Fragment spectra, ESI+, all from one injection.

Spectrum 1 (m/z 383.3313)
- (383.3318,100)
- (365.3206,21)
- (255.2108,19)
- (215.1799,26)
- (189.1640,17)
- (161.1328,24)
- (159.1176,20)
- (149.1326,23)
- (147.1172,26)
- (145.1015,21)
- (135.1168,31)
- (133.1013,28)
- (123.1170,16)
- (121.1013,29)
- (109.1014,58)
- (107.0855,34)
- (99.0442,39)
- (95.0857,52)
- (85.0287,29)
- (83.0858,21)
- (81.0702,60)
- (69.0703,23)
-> Ion formula C27H43O+; adduct and structure open. Class: Steroids and steroid derivatives. (p = 0.98). Retention 5.8 min.
Annotated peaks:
383.3318 precursor
365.3206 C27H41+ (loss of H2O)
255.2108 C19H27+ (loss of C8H16O)
215.1799 C16H23+ (loss of C11H20O)
189.1640 C14H21+ (loss of C13H22O)
161.1328 C12H17+
159.1176 C12H15+
149.1326 C11H17+
147.1172 C11H15+
145.1015 C11H13+
135.1168 C10H15+
133.1013 C10H13+
123.1170 C9H15+
121.1013 C9H13+
109.1014 C8H13+
107.0855 C8H11+
95.0857 C7H11+
83.0858 C6H11+
81.0702 C6H9+
69.0703 C5H9+
Chance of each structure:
24-oxocholesterol (LMST01010133), CC(C)C(=O)CCC(C)C1CCC2C3CC=C4CC(O)CCC4(C)C3CCC12C as [M+H-H2O]+ (0.09)
Cholesta-5,20,24-trien-3-ol, (3.beta.)-, C=C(CCC=C(C)C)C1CCC2C3CC=C4CC(O)CCC4(C)C3CCC12C as [M+H]+ (0.08)
24S,25-dihydroxycholesterol, CC(CCC(O)C(C)(C)O)C1CCC2C3CC=C4CC(O)CCC4(C)C3CCC12C as [M+H-2H2O]+ (0.04)
not listed (0.79)

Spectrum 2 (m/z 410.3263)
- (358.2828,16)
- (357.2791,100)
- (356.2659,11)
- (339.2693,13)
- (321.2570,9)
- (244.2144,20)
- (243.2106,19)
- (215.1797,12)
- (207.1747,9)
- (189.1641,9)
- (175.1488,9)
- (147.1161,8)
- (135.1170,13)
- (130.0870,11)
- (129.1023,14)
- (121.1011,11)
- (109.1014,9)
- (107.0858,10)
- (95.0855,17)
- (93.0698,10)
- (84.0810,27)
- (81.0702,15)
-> Ion formula C24H44NO4+; adduct and structure open. Class: Steroids and steroid derivatives. (p = 1.00). Retention 5.8 min.
Annotated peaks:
357.2791 C24H37O2+ (loss of 2 H2O + NH3)
339.2693 C24H35O+ (loss of H9NO3)
321.2570 C24H33+ (loss of H11NO4)
215.1797 C16H23+ (loss of C8H21NO4)
207.1747 C14H23O+
189.1641 C14H21+
175.1488 C13H19+
147.1161 C11H15+
135.1170 C10H15+
121.1011 C9H13+
109.1014 C8H13+
107.0858 C8H11+
95.0855 C7H11+
93.0698 C7H9+
81.0702 C6H9+

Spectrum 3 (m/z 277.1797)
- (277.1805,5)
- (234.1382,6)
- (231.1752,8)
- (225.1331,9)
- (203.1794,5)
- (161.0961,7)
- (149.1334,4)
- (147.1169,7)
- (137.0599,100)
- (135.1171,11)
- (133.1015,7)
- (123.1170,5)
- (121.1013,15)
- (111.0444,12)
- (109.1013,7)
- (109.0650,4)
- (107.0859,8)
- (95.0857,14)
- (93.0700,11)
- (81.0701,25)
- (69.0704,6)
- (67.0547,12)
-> Ion formula C17H25O3+; adduct and structure open. (p = 1.00). Retention 5.8 min.
Annotated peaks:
277.1805 precursor
231.1752 C16H23O+ (loss of CH2O2)
203.1794 C15H23+ (loss of C2H2O3)
161.0961 C11H13O+ (loss of C6H12O2)
149.1334 C11H17+ (loss of C6H8O3)
147.1169 C11H15+ (loss of C6H10O3)
137.0599 C8H9O2+ (loss of C9H16O)
135.1171 C10H15+ (loss of C7H10O3)
133.1015 C10H13+ (loss of C7H12O3)
123.1170 C9H15+ (loss of C8H10O3)
121.1013 C9H13+ (loss of C8H12O3)
111.0444 C6H7O2+ (loss of C11H18O)
109.1013 C8H13+ (loss of C9H12O3)
109.0650 C7H9O+ (loss of C10H16O2)
107.0859 C8H11+ (loss of C9H14O3)
95.0857 C7H11+ (loss of C10H14O3)
93.0700 C7H9+ (loss of C10H16O3)
81.0701 C6H9+ (loss of C11H16O3)
69.0704 C5H9+
67.0547 C5H7+

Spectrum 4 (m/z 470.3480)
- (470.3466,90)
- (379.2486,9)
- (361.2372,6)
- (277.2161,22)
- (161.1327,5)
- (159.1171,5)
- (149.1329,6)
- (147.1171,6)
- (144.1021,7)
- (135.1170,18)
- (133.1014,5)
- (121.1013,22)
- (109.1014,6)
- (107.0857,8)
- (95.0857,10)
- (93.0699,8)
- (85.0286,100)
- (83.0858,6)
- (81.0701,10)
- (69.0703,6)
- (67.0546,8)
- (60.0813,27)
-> acylcarnitine; CAR 19:2;O2; C26H47NO6; [M+H]+. Retention 5.8 min.
Annotated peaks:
470.3466 precursor
277.2161 C18H29O2+ (loss of C8H19NO4)
161.1327 C12H17+
159.1171 C12H15+
149.1329 C11H17+
147.1171 C11H15+
144.1021 C7H14NO2+
135.1170 C10H15+
133.1014 C10H13+
121.1013 C9H13+
109.1014 C8H13+
107.0857 C8H11+
95.0857 C7H11+
93.0699 C7H9+
85.0286 C4H5O2+
83.0858 C6H11+
81.0701 C6H9+
69.0703 C5H9+
67.0546 C5H7+
60.0813 C3H10N+

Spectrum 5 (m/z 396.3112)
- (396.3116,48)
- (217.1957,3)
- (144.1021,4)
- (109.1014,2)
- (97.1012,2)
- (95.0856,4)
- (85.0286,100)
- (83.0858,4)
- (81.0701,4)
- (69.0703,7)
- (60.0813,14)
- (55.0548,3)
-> Ion formula C23H42NO4+; adduct and structure open. Class: Fatty Acyls. (p = 1.00). Retention 5.8 min.
Annotated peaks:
396.3116 precursor
85.0286 C4H5O2+
69.0703 C5H9+
60.0813 C3H10N+

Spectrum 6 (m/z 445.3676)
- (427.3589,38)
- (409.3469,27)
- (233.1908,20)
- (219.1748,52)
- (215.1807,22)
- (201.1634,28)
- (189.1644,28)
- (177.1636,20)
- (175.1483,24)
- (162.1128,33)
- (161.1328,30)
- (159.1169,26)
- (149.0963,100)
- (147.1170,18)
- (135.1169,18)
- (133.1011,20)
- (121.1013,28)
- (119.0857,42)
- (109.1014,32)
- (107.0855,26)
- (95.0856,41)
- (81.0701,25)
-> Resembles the [M+H]+ spectrum of Allobetulin (CC1(C)CCC23CCC4(C)C(CCC5C6(C)CCC(O)C(C)(C)C6CCC54C)C2C1OC3, m/z 443.3884); the precursor differs by +O -CH2. Likely C29H48O3, observed as [M+H]+. The scaffold is a hypothesis. Retention 5.8 min.
Annotated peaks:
427.3589 C29H47O2+ (loss of H2O)
409.3469 C29H45O+ (loss of 2 H2O)
233.1908 C16H25O+
219.1748 C15H23O+
215.1807 C16H23+
201.1634 C15H21+
189.1644 C14H21+
177.1636 C13H21+
175.1483 C13H19+
161.1328 C12H17+
159.1169 C12H15+
149.0963 C10H13O+
147.1170 C11H15+
135.1169 C10H15+
133.1011 C10H13+
121.1013 C9H13+
119.0857 C9H11+
109.1014 C8H13+
107.0855 C8H11+
95.0856 C7H11+
81.0701 C6H9+

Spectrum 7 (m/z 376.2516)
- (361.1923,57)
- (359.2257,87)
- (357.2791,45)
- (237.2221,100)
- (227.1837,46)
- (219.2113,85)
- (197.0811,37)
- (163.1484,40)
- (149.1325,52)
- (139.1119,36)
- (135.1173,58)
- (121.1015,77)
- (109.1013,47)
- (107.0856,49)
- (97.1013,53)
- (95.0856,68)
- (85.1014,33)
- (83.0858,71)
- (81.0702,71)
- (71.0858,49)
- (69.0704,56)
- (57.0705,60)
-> C19H38NO4S+; most likely C19H37NO4S as [M+H]+. No structure assigned. (p = 0.91). Retention 5.8 min.
Annotated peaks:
359.2257 C19H35O4S+ (loss of NH3)
237.2221 C16H29O+ (loss of C3H9NO3S)
227.1837 C14H27S+ (loss of C5H11NO4)
219.2113 C16H27+ (loss of C3H11NO4S)
197.0811 C10H13O4+ (loss of C9H25NS)
163.1484 C12H19+
149.1325 C11H17+
139.1119 C9H15O+
135.1173 C10H15+
121.1015 C9H13+
109.1013 C8H13+
107.0856 C8H11+
97.1013 C7H13+
95.0856 C7H11+
85.1014 C6H13+
83.0858 C6H11+
81.0702 C6H9+
71.0858 C5H11+
69.0704 C5H9+
57.0705 C4H9+

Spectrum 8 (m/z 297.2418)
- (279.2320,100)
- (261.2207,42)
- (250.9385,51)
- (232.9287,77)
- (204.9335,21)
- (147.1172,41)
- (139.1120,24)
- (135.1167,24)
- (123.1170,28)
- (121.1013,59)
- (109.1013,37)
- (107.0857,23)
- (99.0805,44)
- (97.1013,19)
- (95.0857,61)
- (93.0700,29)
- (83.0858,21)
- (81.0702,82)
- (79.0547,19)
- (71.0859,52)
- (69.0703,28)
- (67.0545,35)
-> Ion formula C18H33O3+; adduct and structure open. (p = 1.00). Retention 5.8 min.
Annotated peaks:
279.2320 C18H31O2+ (loss of H2O)
261.2207 C18H29O+ (loss of 2 H2O)
147.1172 C11H15+ (loss of C7H18O3)
139.1120 C9H15O+ (loss of C9H18O2)
135.1167 C10H15+ (loss of C8H18O3)
123.1170 C9H15+ (loss of C9H18O3)
121.1013 C9H13+ (loss of C9H20O3)
109.1013 C8H13+ (loss of C10H20O3)
107.0857 C8H11+ (loss of C10H22O3)
99.0805 C6H11O+ (loss of C12H22O2)
97.1013 C7H13+
95.0857 C7H11+
93.0700 C7H9+
83.0858 C6H11+
81.0702 C6H9+
79.0547 C6H7+
71.0859 C5H11+
69.0703 C5H9+
67.0545 C5H7+

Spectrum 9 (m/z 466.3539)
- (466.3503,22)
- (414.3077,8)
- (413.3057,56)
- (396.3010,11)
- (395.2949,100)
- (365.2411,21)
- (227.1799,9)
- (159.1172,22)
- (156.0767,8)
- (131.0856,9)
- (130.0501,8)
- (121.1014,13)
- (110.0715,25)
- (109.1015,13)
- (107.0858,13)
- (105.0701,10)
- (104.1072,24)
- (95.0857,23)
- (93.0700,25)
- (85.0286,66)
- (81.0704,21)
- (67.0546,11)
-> [M+H]+ of CAR 20:3;O, C27H47NO5 (rule-based lipid annotation). The places of the oxygens and of any double bond are not determined. Retention 5.9 min.
Annotated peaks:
466.3503 precursor
413.3057 C27H41O3+ (loss of 2 H2O + NH3)
395.2949 C27H39O2+ (loss of H9NO3)
227.1799 C17H23+
159.1172 C12H15+
131.0856 C10H11+
130.0501 C5H8NO3+
121.1014 C9H13+
109.1015 C8H13+
107.0858 C8H11+
105.0701 C8H9+
104.1072 C5H14NO+
95.0857 C7H11+
93.0700 C7H9+
85.0286 C4H5O2+
81.0704 C6H9+
67.0546 C5H7+

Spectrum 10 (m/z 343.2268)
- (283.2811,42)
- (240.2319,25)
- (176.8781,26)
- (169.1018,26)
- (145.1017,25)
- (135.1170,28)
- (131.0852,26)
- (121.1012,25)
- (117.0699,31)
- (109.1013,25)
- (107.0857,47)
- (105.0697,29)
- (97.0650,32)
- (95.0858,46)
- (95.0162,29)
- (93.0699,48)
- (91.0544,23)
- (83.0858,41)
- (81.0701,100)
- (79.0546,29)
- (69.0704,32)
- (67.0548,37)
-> Ion formula C22H31O3+; adduct and structure open. (p = 1.00). Retention 5.9 min.
Annotated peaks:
169.1018 C13H13+ (loss of C9H18O3)
145.1017 C11H13+ (loss of C11H18O3)
135.1170 C10H15+
131.0852 C10H11+
121.1012 C9H13+
117.0699 C9H9+
109.1013 C8H13+
107.0857 C8H11+
105.0697 C8H9+
97.0650 C6H9O+
95.0858 C7H11+
93.0699 C7H9+
91.0544 C7H7+
83.0858 C6H11+
81.0701 C6H9+
79.0546 C6H7+
69.0704 C5H9+
67.0548 C5H7+
Chance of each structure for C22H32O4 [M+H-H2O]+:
Iloprost, CC#CCC(C)C(O)C=CC1C(O)CC2CC(=CCCCC(=O)O)CC21 (0.20)
not listed (0.80)

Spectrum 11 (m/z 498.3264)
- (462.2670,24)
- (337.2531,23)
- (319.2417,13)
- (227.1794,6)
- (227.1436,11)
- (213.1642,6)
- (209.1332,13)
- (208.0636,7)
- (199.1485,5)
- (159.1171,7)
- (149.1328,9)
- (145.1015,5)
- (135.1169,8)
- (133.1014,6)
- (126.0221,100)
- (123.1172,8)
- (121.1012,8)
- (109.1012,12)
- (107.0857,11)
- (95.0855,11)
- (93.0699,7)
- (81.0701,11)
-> C27H48NO5S+; most likely C27H47NO5S as [M+H]+. No structure assigned. Class: Steroids and steroid derivatives. (p = 0.94). Retention 5.9 min.
Annotated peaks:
337.2531 C24H33O+ (loss of C3H15NO4S)
319.2417 C24H31+ (loss of C3H17NO5S)
227.1794 C17H23+
227.1436 C16H19O+
213.1642 C16H21+
209.1332 C16H17+
208.0636 C7H14NO4S+
199.1485 C15H19+
159.1171 C12H15+
149.1328 C11H17+
145.1015 C11H13+
135.1169 C10H15+
133.1014 C10H13+
126.0221 C2H8NO3S+
123.1172 C9H15+
121.1012 C9H13+
109.1012 C8H13+
107.0857 C8H11+
95.0855 C7H11+
93.0699 C7H9+
81.0701 C6H9+

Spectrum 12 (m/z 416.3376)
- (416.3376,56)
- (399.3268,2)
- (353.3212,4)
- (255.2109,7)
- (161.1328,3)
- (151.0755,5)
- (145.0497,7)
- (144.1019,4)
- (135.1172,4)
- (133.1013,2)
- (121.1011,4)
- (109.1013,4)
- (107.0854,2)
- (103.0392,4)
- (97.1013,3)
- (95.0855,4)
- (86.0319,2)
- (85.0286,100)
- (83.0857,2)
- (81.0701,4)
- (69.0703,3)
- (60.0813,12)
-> CAR 16:0;O, C23H45NO5, [M+H]+; acylcarnitine by its class-specific fragments. Retention 5.9 min.
Annotated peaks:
416.3376 precursor
151.0755 C9H11O2+
145.0497 C6H9O4+
109.1013 C8H13+
95.0855 C7H11+
85.0286 C4H5O2+
81.0701 C6H9+
60.0813 C3H10N+

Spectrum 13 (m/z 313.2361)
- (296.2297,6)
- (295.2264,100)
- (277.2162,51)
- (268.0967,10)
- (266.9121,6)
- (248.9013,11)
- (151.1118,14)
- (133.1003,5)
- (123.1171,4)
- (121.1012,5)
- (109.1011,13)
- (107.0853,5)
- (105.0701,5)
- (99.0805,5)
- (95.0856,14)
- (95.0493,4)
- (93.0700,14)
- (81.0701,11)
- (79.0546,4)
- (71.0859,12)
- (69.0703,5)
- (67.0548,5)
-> C18H33O4+; most likely C18H32O4 as [M+H]+. No structure assigned. (p = 0.76). Retention 5.9 min.
Annotated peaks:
295.2264 C18H31O3+ (loss of H2O)
277.2162 C18H29O2+ (loss of 2 H2O)
151.1118 C10H15O+ (loss of C8H18O3)
133.1003 C10H13+ (loss of C8H20O4)
121.1012 C9H13+ (loss of C9H20O4)
109.1011 C8H13+
107.0853 C8H11+
105.0701 C8H9+
99.0805 C6H11O+
95.0856 C7H11+
95.0493 C6H7O+
93.0700 C7H9+
81.0701 C6H9+
71.0859 C5H11+
69.0703 C5H9+
67.0548 C5H7+

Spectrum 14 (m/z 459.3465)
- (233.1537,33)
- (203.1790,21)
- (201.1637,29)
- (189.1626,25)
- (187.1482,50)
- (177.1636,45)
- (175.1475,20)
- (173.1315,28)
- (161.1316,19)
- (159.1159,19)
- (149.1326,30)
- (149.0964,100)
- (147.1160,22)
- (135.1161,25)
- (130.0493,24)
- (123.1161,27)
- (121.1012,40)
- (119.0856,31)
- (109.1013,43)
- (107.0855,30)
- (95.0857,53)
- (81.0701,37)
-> C29H47O4+; most likely C29H46O4 as [M+H]+. No structure assigned. Class: Prenol lipids. (p = 0.93). Retention 5.9 min.
Annotated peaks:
233.1537 C15H21O2+
203.1790 C15H23+
201.1637 C15H21+
187.1482 C14H19+
177.1636 C13H21+
175.1475 C13H19+
161.1316 C12H17+
149.1326 C11H17+
149.0964 C10H13O+
147.1160 C11H15+
135.1161 C10H15+
123.1161 C9H15+
121.1012 C9H13+
119.0856 C9H11+
109.1013 C8H13+
107.0855 C8H11+
95.0857 C7H11+
81.0701 C6H9+

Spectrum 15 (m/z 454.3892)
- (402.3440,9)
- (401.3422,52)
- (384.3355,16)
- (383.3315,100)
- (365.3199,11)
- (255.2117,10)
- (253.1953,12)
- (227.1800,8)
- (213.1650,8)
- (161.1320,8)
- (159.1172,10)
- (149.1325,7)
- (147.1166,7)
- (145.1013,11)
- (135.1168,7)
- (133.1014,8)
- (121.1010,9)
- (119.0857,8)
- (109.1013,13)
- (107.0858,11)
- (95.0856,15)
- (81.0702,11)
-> 5beta-cholestane-3alpha,7alpha,12alpha,26-tetrol, CC(CO)CCCC(C)C1CCC2C3C(O)CC4CC(O)CCC4(C)C3CC(O)C12C or a close isomer (C27H48O4, [M+NH4]+). Class: Steroids and steroid derivatives. (p = 0.93). Retention 6.0 min.
Annotated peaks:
401.3422 C27H45O2+ (loss of 2 H2O + NH3)
383.3315 C27H43O+ (loss of H9NO3)
365.3199 C27H41+ (loss of H11NO4)
227.1800 C17H23+
213.1650 C16H21+
161.1320 C12H17+
159.1172 C12H15+
149.1325 C11H17+
147.1166 C11H15+
145.1013 C11H13+
135.1168 C10H15+
133.1014 C10H13+
121.1010 C9H13+
119.0857 C9H11+
109.1013 C8H13+
107.0858 C8H11+
95.0856 C7H11+
81.0702 C6H9+
Chance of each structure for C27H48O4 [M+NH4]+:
5beta-cholestane-3alpha,7alpha,12alpha,26-tetrol, CC(CO)CCCC(C)C1CCC2C3C(O)CC4CC(O)CCC4(C)C3CC(O)C12C (0.42)
5beta-Cholestane-3alpha,7alpha,12alpha,23-tetrol, CC(C)CC(O)CC(C)C1CCC2C3C(O)CC4CC(O)CCC4(C)C3CC(O)C12C (0.05)
Cholestane-3,7,12,25-tetrol, CC(CCCC(C)(C)O)C1CCC2C3C(O)CC4CC(O)CCC4(C)C3CC(O)C12C (0.04)
5alpha-Cholestane-3alpha,7alpha,16alpha,26-tetrol, CC(CO)CCCC(C)C1C(O)CC2C3C(O)CC4CC(O)CCC4(C)C3CCC21C (0.04)
5beta-cholestane-3alpha,7alpha,12alpha,24-tetrol, CC(C)C(O)CCC(C)C1CCC2C3C(O)CC4CC(O)CCC4(C)C3CC(O)C12C (0.03)
not listed (0.42)

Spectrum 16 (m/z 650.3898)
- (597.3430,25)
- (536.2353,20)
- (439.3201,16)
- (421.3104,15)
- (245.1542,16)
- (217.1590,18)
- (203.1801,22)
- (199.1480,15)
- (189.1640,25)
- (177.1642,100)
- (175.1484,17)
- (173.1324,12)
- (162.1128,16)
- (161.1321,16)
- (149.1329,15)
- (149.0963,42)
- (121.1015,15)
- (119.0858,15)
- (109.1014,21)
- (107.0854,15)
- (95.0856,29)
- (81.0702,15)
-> C35H56NO10+; most likely C35H52O10 as [M+NH4]+. No structure assigned. (p = 0.90). Retention 6.0 min.
Annotated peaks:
597.3430 C35H49O8+ (loss of 2 H2O + NH3)
439.3201 C29H43O3+
421.3104 C29H41O2+
245.1542 C16H21O2+
217.1590 C15H21O+
203.1801 C15H23+
199.1480 C15H19+
189.1640 C14H21+
177.1642 C13H21+
175.1484 C13H19+
173.1324 C13H17+
162.1128 C7H16NO3+
161.1321 C12H17+
149.1329 C11H17+
149.0963 C10H13O+
121.1015 C9H13+
119.0858 C9H11+
109.1014 C8H13+
107.0854 C8H11+
95.0856 C7H11+
81.0702 C6H9+

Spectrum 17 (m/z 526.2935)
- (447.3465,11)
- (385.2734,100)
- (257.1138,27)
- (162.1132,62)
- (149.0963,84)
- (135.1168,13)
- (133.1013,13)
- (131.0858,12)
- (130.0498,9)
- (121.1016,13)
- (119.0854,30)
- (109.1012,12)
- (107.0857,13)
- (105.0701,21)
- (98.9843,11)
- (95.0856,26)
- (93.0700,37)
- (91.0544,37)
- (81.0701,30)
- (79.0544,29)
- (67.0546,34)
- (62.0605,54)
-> [M+H]+ of LPE 22:6, C27H44NO7P (rule-based lipid annotation). Retention 6.0 min.
Annotated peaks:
385.2734 C25H37O3+ (loss of C2H8NO4P)
257.1138 C9H22O6P+
162.1132 C7H16NO3+
149.0963 C10H13O+
135.1168 C10H15+
133.1013 C10H13+
131.0858 C10H11+
130.0498 C5H8NO3+
121.1016 C9H13+
119.0854 C9H11+
109.1012 C8H13+
107.0857 C8H11+
105.0701 C8H9+
98.9843 H4O4P+
95.0856 C7H11+
93.0700 C7H9+
91.0544 C7H7+
81.0701 C6H9+
79.0544 C6H7+
67.0546 C5H7+
62.0605 C2H8NO+

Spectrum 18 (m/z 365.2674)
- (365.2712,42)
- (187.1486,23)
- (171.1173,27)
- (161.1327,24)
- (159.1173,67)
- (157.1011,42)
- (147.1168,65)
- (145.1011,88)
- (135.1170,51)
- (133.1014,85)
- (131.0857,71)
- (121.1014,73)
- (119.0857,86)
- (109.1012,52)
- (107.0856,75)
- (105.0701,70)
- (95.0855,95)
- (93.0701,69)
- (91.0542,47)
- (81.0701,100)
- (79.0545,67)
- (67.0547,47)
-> C22H37O4+; most likely C22H36O4 as [M+H]+. No structure assigned. (p = 0.85). Retention 6.0 min.
Annotated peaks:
365.2712 precursor
187.1486 C14H19+ (loss of C8H18O4)
171.1173 C13H15+ (loss of C9H22O4)
161.1327 C12H17+
159.1173 C12H15+
157.1011 C12H13+
147.1168 C11H15+
145.1011 C11H13+
135.1170 C10H15+
133.1014 C10H13+
131.0857 C10H11+
121.1014 C9H13+
119.0857 C9H11+
109.1012 C8H13+
107.0856 C8H11+
105.0701 C8H9+
95.0855 C7H11+
93.0701 C7H9+
91.0542 C7H7+
81.0701 C6H9+
79.0545 C6H7+
67.0547 C5H7+
Chance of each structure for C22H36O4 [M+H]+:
Ciprostene (calcium salt), CCCCCC(O)C=CC1C(O)CC2(C)CC(=CCCCC(=O)O)CC12 (0.20)
not listed (0.80)

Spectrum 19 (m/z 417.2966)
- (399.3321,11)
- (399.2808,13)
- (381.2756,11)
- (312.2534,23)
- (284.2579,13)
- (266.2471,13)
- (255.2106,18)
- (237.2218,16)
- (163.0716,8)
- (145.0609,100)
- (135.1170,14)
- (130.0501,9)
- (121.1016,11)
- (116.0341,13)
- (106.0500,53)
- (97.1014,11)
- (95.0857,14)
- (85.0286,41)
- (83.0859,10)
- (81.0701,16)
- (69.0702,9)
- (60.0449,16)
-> C21H41N2O6+; most likely C21H40N2O6 as [M+H]+. No structure assigned. Class: Carboxylic acids and derivatives. (p = 0.98). Retention 6.0 min.
Annotated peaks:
381.2756 C21H37N2O4+ (loss of 2 H2O)
312.2534 C18H34NO3+ (loss of C3H7NO3)
284.2579 C17H34NO2+ (loss of C4H7NO4)
266.2471 C17H32NO+ (loss of C4H9NO5)
255.2106 C19H27+ (loss of C2H14N2O6)
237.2218 C16H29O+ (loss of C5H12N2O5)
163.0716 C5H11N2O4+
145.0609 C5H9N2O3+
135.1170 C10H15+
130.0501 C5H8NO3+
121.1016 C9H13+
116.0341 C4H6NO3+
106.0500 C3H8NO3+
97.1014 C7H13+
95.0857 C7H11+
85.0286 C4H5O2+
83.0859 C6H11+
81.0701 C6H9+
69.0702 C5H9+
60.0449 C2H6NO+
Chance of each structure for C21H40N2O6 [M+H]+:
CCCCCCCCCCCCCC(O)CC(=O)NCC(=O)NC(CO)C(=O)O (in silico) (0.08)
CC(C)CCCCCCCCCCC(O)CC(=O)NCC(=O)NC(CO)C(=O)O (in silico) (0.05)
not listed (0.87)

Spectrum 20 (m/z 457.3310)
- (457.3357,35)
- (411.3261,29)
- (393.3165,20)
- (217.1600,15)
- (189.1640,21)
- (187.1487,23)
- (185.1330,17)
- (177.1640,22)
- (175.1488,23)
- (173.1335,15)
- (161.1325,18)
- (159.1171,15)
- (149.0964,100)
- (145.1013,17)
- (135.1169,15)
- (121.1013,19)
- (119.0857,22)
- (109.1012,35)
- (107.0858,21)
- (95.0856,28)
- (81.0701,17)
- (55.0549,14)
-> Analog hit: Betulonic acid | C=C(C)C1CCC2(C(=O)O)CCC3(C)C(CCC4C5(C)CCC(=O)C(C)(C)C5CCC43C)C12 | [M+H]+ | delta +1.9793 | +O -CH2. Formula C29H44O4, [M+H]+. The scaffold is a hypothesis. Retention 6.0 min.
Annotated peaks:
457.3357 precursor
411.3261 C28H43O2+ (loss of CH2O2)
393.3165 C28H41O+ (loss of CH2O2 + H2O)
217.1600 C15H21O+
189.1640 C14H21+
187.1487 C14H19+
185.1330 C14H17+
177.1640 C13H21+
175.1488 C13H19+
173.1335 C13H17+
161.1325 C12H17+
159.1171 C12H15+
149.0964 C10H13O+
145.1013 C11H13+
135.1169 C10H15+
121.1013 C9H13+
119.0857 C9H11+
109.1012 C8H13+
107.0858 C8H11+
95.0856 C7H11+
81.0701 C6H9+

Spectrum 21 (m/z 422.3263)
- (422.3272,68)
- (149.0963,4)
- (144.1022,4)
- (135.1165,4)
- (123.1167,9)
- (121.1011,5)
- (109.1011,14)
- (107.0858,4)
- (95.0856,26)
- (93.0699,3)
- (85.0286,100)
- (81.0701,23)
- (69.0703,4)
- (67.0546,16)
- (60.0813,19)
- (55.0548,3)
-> Level 3: CAR 18:3 | C25H43NO4 | [M+H]+. Double-bond position and branching are not determined. Retention 6.0 min.
Annotated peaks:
422.3272 precursor
144.1022 C7H14NO2+
123.1167 C9H15+
121.1011 C9H13+
109.1011 C8H13+
107.0858 C8H11+
95.0856 C7H11+
85.0286 C4H5O2+
81.0701 C6H9+
67.0546 C5H7+
60.0813 C3H10N+

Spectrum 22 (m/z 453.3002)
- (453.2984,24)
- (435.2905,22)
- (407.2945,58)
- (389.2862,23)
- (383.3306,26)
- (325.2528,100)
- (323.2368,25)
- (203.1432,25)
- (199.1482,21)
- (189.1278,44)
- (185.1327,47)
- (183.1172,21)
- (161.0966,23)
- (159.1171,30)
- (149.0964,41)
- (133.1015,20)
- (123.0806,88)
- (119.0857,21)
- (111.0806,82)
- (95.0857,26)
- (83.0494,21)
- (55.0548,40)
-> C29H41O4+; most likely C29H40O4 as [M+H]+. No structure assigned. (p = 0.88). Retention 6.1 min.
Annotated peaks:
453.2984 precursor
435.2905 C29H39O3+ (loss of H2O)
407.2945 C28H39O2+ (loss of CH2O2)
389.2862 C28H37O+ (loss of CH2O2 + H2O)
325.2528 C23H33O+ (loss of C6H8O3)
323.2368 C23H31O+ (loss of C6H10O3)
203.1432 C14H19O+
199.1482 C15H19+
189.1278 C13H17O+
185.1327 C14H17+
183.1172 C14H15+
161.0966 C11H13O+
159.1171 C12H15+
149.0964 C10H13O+
133.1015 C10H13+
123.0806 C8H11O+
119.0857 C9H11+
111.0806 C7H11O+
95.0857 C7H11+
83.0494 C5H7O+
55.0548 C4H7+

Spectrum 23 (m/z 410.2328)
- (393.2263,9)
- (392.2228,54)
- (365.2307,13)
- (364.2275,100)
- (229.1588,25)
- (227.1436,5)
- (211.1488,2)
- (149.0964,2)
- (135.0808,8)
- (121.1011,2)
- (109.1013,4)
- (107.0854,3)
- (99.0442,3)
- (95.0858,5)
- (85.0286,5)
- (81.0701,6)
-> C25H32NO4+; most likely C25H31NO4 as [M+H]+. No structure assigned. (p = 0.88). Retention 6.1 min.
Annotated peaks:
392.2228 C25H30NO3+ (loss of H2O)
364.2275 C24H30NO2+ (loss of CH2O2)
229.1588 C16H21O+ (loss of C9H11NO3)
227.1436 C16H19O+ (loss of C9H13NO3)
135.0808 C9H11O+
109.1013 C8H13+
95.0858 C7H11+
85.0286 C4H5O2+
81.0701 C6H9+

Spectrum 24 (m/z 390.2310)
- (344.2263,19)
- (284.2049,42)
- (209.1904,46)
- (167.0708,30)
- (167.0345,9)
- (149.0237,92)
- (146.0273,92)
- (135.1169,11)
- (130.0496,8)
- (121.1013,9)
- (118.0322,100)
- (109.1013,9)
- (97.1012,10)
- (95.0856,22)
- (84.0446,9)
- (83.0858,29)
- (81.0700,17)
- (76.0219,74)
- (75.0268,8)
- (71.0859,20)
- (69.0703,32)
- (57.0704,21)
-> C19H36NO5S+; most likely C19H35NO5S as [M+H]+. No structure assigned. Class: Carboxylic acids and derivatives. (p = 0.96). Retention 6.1 min.
Annotated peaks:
344.2263 C18H34NO3S+ (loss of CH2O2)
284.2049 C16H30NOS+ (loss of C3H6O4)
209.1904 C14H25O+ (loss of C5H11NO4S)
167.0708 C9H11O3+
167.0345 C8H7O4+
149.0237 C8H5O3+
146.0273 C5H8NO2S+
135.1169 C10H15+
130.0496 C5H8NO3+
121.1013 C9H13+
118.0322 C4H8NOS+
109.1013 C8H13+
97.1012 C7H13+
95.0856 C7H11+
84.0446 C4H6NO+
83.0858 C6H11+
81.0700 C6H9+
76.0219 C2H6NS+
75.0268 C3H7S+
71.0859 C5H11+
69.0703 C5H9+
57.0704 C4H9+
Chance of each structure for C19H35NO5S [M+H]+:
CCCCCCCCCCCC(CC(=O)O)SCC(NC(C)=O)C(=O)O (in silico) (0.11)
CCCCCCCCC(C)C(SCC(NC(C)=O)C(=O)O)C(C)C(=O)O (in silico) (0.03)
CCCCCCCCCCCC(O)CC(=O)SCC(NC(C)=O)C(=O)O (in silico) (0.03)
not listed (0.83)

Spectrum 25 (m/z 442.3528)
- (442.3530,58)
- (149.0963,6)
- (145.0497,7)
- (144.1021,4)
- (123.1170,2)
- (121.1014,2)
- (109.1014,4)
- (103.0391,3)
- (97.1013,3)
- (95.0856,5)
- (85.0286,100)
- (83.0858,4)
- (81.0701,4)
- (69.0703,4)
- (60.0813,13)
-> Fragments are those of a acylcarnitine. Mass fits CAR 18:1;O, C25H47NO5, as [M+H]+. Only the carbons, unsaturation and extra oxygens of the chain are known. Retention 6.1 min.
Annotated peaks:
442.3530 precursor
149.0963 C10H13O+
145.0497 C6H9O4+
144.1021 C7H14NO2+
95.0856 C7H11+
85.0286 C4H5O2+
83.0858 C6H11+
81.0701 C6H9+
60.0813 C3H10N+
